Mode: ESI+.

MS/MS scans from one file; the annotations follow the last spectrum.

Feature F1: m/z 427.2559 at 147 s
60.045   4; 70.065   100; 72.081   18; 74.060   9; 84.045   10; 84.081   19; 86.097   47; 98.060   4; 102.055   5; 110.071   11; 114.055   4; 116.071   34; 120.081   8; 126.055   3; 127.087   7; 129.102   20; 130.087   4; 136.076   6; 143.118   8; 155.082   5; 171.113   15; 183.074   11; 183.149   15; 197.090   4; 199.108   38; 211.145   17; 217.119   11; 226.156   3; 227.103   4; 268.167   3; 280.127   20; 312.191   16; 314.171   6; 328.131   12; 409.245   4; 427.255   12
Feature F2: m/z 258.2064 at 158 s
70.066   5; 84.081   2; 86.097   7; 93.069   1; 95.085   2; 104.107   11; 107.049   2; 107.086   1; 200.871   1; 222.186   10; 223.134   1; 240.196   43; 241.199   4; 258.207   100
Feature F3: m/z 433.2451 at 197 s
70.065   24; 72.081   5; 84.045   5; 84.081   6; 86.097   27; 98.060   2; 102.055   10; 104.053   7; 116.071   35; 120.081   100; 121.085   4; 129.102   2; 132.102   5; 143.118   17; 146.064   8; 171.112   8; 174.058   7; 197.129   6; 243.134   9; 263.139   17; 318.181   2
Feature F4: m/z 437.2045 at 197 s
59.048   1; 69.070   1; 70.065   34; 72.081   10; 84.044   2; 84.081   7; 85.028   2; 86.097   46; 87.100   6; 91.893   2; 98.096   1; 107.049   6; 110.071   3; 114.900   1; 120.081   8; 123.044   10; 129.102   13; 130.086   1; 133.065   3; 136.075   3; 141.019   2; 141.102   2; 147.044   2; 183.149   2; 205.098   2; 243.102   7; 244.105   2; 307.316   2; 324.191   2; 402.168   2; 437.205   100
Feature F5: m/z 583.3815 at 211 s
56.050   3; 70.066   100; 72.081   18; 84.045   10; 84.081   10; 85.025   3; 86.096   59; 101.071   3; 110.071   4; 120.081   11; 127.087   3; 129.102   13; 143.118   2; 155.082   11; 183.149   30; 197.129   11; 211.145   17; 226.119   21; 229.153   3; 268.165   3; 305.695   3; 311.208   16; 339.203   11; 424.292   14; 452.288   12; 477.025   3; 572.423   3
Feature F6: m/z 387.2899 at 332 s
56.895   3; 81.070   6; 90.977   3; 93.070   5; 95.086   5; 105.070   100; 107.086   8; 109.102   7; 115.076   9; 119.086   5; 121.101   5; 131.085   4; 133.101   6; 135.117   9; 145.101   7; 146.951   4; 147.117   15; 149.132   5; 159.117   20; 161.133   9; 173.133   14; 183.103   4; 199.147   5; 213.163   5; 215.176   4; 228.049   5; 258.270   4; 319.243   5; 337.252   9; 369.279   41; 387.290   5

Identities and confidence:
F1 (427.2559): C20H35N4O6+; most likely C20H34N4O6 as [M+H]+. No structure assigned.
Candidates for C20H34N4O6 [M+H]+, with the chance of each: CC(C)CC(N)C(=O)N1CCCC1C(=O)NC(C(=O)N1CCCC1C(=O)O)C(C)O (in silico) (11%); CCC(C)C(N)C(=O)N1CCCC1C(=O)NC(C(=O)N1CCCC1C(=O)O)C(C)O (in silico) (7%); none of these (82%)
Assigned peaks: 60.045 C2H6NO+; 70.065 C4H8N+; 72.081 C4H10N+; 74.060 C3H8NO+; 84.045 C4H6NO+; 84.081 C5H10N+; 86.097 C5H12N+; 102.055 C4H8NO2+; 110.071 C5H8N3+; 116.071 C5H10NO2+; 120.081 C8H10N+; 127.087 C6H11N2O+; 129.102 C6H13N2O+; 130.087 C6H12NO2+; 136.076 C8H10NO+; 143.118 C7H15N2O+; 155.082 C7H11N2O2+; 171.113 C8H15N2O2+; 183.149 C10H19N2O+; 199.108 C9H15N2O3+; 211.145 C11H19N2O2+; 217.119 C9H17N2O4+; 312.191 C15H26N3O4+; 314.171 C14H24N3O5+; 427.255 precursor
F2 (258.2064): C14H28NO3+; most likely C14H27NO3 as [M+H]+. No structure assigned.
Candidates for C14H27NO3 [M+H]+, with the chance of each: CC1NC(CCCCCCCC(=O)O)CCC1O (21%); none of these (79%)
Assigned peaks: 70.066 C4H8N+; 86.097 C5H12N+; 95.085 C7H11+; 104.107 C5H14NO+; 107.049 C7H7O+; 222.186 C14H24NO+ loss of 2 H2O; 240.196 C14H26NO2+ loss of H2O; 258.207 precursor
F3 (433.2451): C22H33N4O5+; most likely C22H32N4O5 as [M+H]+. No structure assigned. Class: Polypeptides.
Candidates for C22H32N4O5 [M+H]+, with the chance of each: CC(N)C(=O)NC(C(=O)NC(Cc1ccccc1)C(=O)N1CCCC1C(=O)O)C(C)C (in silico) (14%); none of these (86%)
Assigned peaks: 70.065 C4H8N+; 72.081 C4H10N+; 84.045 C4H6NO+; 84.081 C5H10N+; 86.097 C5H12N+; 102.055 C4H8NO2+; 116.071 C5H10NO2+; 120.081 C8H10N+; 132.102 C6H14NO2+; 143.118 C7H15N2O+; 171.112 C8H15N2O2+; 197.129 C10H17N2O2+; 243.134 C11H19N2O4+; 263.139 C14H19N2O3+
F4 (437.2045): C23H30N2NaO5+; most likely C23H30N2O5 as [M+Na]+. No structure assigned. Class: Phenols. Another ion of the same compound would help confirm this.
Assigned peaks: 70.065 C4H8N+; 72.081 C4H10N+; 84.044 C4H6NO+; 84.081 C5H10N+; 86.097 C5H12N+; 107.049 C7H7O+; 120.081 C8H10N+; 123.044 C7H7O2+; 129.102 C6H13N2O+; 133.065 C9H9O+; 136.075 C8H10NO+; 141.102 C7H13N2O+; 147.044 C9H7O2+; 243.102 C15H15O3+; 437.205 precursor
F5 (583.3815): C28H51N6O7+; most likely C28H50N6O7 as [M+H]+. No structure assigned.
Assigned peaks: 70.066 C4H8N+; 72.081 C4H10N+; 84.045 C4H6NO+; 84.081 C5H10N+; 86.096 C5H12N+; 110.071 C5H8N3+; 120.081 C8H10N+; 129.102 C6H13N2O+; 155.082 C7H11N2O2+; 183.149 C10H19N2O+; 197.129 C10H17N2O2+; 211.145 C11H19N2O2+; 226.119 C10H16N3O3+; 311.208 C15H27N4O3+; 339.203 C16H27N4O4+; 424.292 C21H38N5O4+; 452.288 C22H38N5O5+
F6 (387.2899): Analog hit: Muricholic acid | CC(CCC(=O)O)C1CCC2C3C(O)C(O)C4CC(O)CCC4(C)C3CCC12C | [M+H-2H2O]+ | delta +14.0157 | +CH2. That gives C25H39O3+. The scaffold is a hypothesis.
Assigned peaks: 81.070 C6H9+; 93.070 C7H9+; 95.086 C7H11+; 105.070 C8H9+; 107.086 C8H11+; 109.102 C8H13+; 115.076 C6H11O2+; 119.086 C9H11+; 121.101 C9H13+; 131.085 C10H11+; 133.101 C10H13+; 135.117 C10H15+; 145.101 C11H13+; 147.117 C11H15+; 149.132 C11H17+; 159.117 C12H15+; 161.133 C12H17+; 173.133 C13H17+; 199.147 C15H19+; 213.163 C16H21+; 319.243 C24H31+ loss of CH8O3; 337.252 C24H33O+ loss of CH6O2; 369.279 C25H37O2+ loss of H2O; 387.290 precursor
